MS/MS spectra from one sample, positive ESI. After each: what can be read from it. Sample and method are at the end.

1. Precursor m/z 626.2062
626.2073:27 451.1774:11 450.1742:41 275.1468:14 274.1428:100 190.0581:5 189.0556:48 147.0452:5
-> Ion C28H36NO15+, likely [M+H]+ of C28H35NO15; structure open. Observed at 196 s. Collision energy 15.
Fragment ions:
m/z 147.0452 C9H7O2+
m/z 189.0556 C11H9O3+
m/z 274.1428 C16H20NO3+
m/z 450.1742 C22H28NO9+
m/z 626.2073 C28H36NO15+ precursor

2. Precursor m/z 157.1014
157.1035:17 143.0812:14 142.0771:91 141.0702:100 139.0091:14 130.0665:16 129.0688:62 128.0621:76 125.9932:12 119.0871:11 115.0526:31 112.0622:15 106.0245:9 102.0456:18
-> Ion formula C12H13+; adduct and structure open. Possibly formed in the source. Observed at 196 s. Collision energy 15.
Fragment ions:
m/z 129.0688 C10H9+
m/z 141.0702 C11H9+

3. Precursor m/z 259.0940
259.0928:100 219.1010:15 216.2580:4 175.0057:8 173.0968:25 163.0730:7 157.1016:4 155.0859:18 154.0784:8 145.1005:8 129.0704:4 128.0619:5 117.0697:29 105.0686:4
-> Ion formula C13H16NaO4+; adduct and structure open. Another ion of the same compound would help confirm this. Observed at 381 s. Collision energy 15.
Fragment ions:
m/z 117.0697 C9H9+
m/z 129.0704 C10H9+
m/z 145.1005 C11H13+
m/z 155.0859 C12H11+
m/z 157.1016 C12H13+
m/z 163.0730 C8H12NaO2+
m/z 173.0968 C12H13O+
m/z 259.0928 C13H16NaO4+ precursor

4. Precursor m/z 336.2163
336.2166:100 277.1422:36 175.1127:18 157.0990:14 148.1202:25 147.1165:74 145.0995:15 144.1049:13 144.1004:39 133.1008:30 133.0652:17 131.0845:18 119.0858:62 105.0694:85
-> Ion formula C19H30NO4+; adduct and structure open. Observed at 394 s. Collision energy 15.
Fragment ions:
m/z 105.0694 C8H9+
m/z 119.0858 C9H11+
m/z 131.0845 C10H11+
m/z 133.0652 C9H9O+
m/z 133.1008 C10H13+
m/z 147.1165 C11H15+
m/z 175.1127 C12H15O+
m/z 277.1422 C16H21O4+
m/z 336.2166 C19H30NO4+ precursor

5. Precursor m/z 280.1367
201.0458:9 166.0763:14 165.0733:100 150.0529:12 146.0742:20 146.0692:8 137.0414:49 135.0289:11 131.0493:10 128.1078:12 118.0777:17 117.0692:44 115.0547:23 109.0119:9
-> Best structure, with high confidence: 2-Methyl-4'-(methylthio)-2-morpholinopropiophenone, CSc1ccc(C(=O)C(C)(C)N2CCOCC2)cc1 (C15H21NO2S, [M+H]+). Observed at 320 s. Collision energy 15.
Fragment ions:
m/z 109.0119 C6H5S+
m/z 115.0547 C9H7+
m/z 117.0692 C9H9+
m/z 128.1078 C7H14NO+ (*C(C)(C)N1CCOCC1)
m/z 131.0493 C9H7O+
m/z 137.0414 C8H9S+
m/z 165.0733 C10H13S+
Ranked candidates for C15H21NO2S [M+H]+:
2-Methyl-4'-(methylthio)-2-morpholinopropiophenone, CSc1ccc(C(=O)C(C)(C)N2CCOCC2)cc1: 0.93
none of these: 0.07

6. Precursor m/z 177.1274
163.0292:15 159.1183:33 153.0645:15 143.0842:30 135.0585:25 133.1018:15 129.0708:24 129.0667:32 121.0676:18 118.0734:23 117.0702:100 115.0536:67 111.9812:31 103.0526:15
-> Ion formula C12H17O+; adduct and structure open. Observed at 385 s. Collision energy 15.
Fragment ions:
m/z 115.0536 C9H7+
m/z 117.0702 C9H9+
m/z 129.0708 C10H9+
m/z 133.1018 C10H13+
m/z 143.0842 C11H11+
m/z 159.1183 C12H15+

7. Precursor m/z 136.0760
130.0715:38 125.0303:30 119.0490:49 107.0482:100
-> Ion formula C8H10NO+; adduct and structure open. Observed at 71 s. Collision energy 15.
Fragment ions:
m/z 107.0482 C7H7O+
m/z 119.0490 C8H7O+

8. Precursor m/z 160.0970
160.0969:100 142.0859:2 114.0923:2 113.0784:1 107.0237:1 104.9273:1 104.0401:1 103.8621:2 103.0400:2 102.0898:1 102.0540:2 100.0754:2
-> Ion formula C7H14NO3+; adduct and structure open. Observed at 43 s. Collision energy 15.
Fragment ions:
m/z 100.0754 C5H10NO+
m/z 102.0540 C4H8NO2+
m/z 103.0400 C4H7O3+
m/z 114.0923 C6H12NO+
m/z 142.0859 C7H12NO2+
m/z 160.0969 C7H14NO3+ precursor

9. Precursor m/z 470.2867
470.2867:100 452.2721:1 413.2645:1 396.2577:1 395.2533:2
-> Ion C26H41NNaO5+, likely [M+Na]+ of C26H41NO5; structure open. Class: Steroids and steroid derivatives. Observed at 439 s. Collision energy 15.
Fragment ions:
m/z 395.2533 C24H36NaO3+
m/z 413.2645 C24H38NaO4+
m/z 470.2867 C26H41NNaO5+ precursor
Ranked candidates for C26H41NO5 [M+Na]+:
CC(CCC(=O)NCC(=O)O)C1CCC2C3CCC4CC(=O)CCC4(C)C3CC(O)C12C (in silico): 0.13
7-oxo-glycolithocholate, CC(CCC(=O)NCC(=O)O)C1CCC2C3C(=O)CC4CC(O)CCC4(C)C3CCC12C: 0.03
none of these: 0.84

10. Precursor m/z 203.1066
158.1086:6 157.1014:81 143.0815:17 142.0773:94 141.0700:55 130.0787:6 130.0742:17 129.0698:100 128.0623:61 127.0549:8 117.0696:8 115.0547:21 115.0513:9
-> Ion formula C13H15O2+; adduct and structure open. Observed at 193 s. Collision energy 15.
Fragment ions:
m/z 115.0547 C9H7+
m/z 117.0696 C9H9+
m/z 127.0549 C10H7+
m/z 129.0698 C10H9+
m/z 141.0700 C11H9+
m/z 157.1014 C12H13+

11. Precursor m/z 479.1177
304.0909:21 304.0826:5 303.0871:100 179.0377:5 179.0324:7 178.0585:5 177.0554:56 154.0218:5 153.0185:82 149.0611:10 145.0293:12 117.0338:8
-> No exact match. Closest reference: eriodictoyl-7-O-beta-D-glucopyranosiduronic acid, O=C1CC(c2ccc(O)c(O)c2)Oc2cc(OC3OC(C(=O)O)C(O)C(O)C3O)cc(O)c21 ([M+H]+ 465.1028), shifted by +14.0157 (+CH2). Likely C22H22O12, observed as [M+H]+. The scaffold is a hypothesis. Observed at 294 s. Collision energy 15.
Fragment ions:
m/z 117.0338 C8H5O+
m/z 145.0293 C9H5O2+
m/z 149.0611 C9H9O2+
m/z 153.0185 C7H5O4+
m/z 177.0554 C10H9O3+
m/z 303.0871 C16H15O6+

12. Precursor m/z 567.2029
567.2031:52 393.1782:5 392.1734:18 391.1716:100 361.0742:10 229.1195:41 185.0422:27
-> Ion C25H36NaO13+, likely [M+Na]+ of C25H36O13; structure open. Observed at 402 s. Collision energy 15.
Fragment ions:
m/z 185.0422 C6H10NaO5+
m/z 229.1195 C13H18NaO2+
m/z 391.1716 C19H28NaO7+
m/z 567.2031 C25H36NaO13+ precursor

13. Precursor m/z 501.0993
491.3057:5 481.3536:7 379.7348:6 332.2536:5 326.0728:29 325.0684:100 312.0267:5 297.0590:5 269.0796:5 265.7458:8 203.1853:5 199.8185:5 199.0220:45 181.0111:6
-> Ion formula C22H22NaO12+; adduct and structure open. Observed at 308 s. Collision energy 15.
Fragment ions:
m/z 181.0111 C6H6NaO5+
m/z 199.0220 C6H8NaO6+
m/z 325.0684 C16H14NaO6+

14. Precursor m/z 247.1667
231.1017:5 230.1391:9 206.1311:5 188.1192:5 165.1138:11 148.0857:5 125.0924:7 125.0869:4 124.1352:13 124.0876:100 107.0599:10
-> Ion formula C12H19N6+; adduct and structure open. Observed at 790 s. Collision energy 15.
Fragment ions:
m/z 107.0599 C6H7N2+
m/z 124.0876 C6H10N3+
m/z 148.0857 C8H10N3+
m/z 165.1138 C8H13N4+
m/z 188.1192 C11H14N3+
m/z 230.1391 C12H16N5+

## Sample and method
MS platform: Waters SYNAPT G2-S
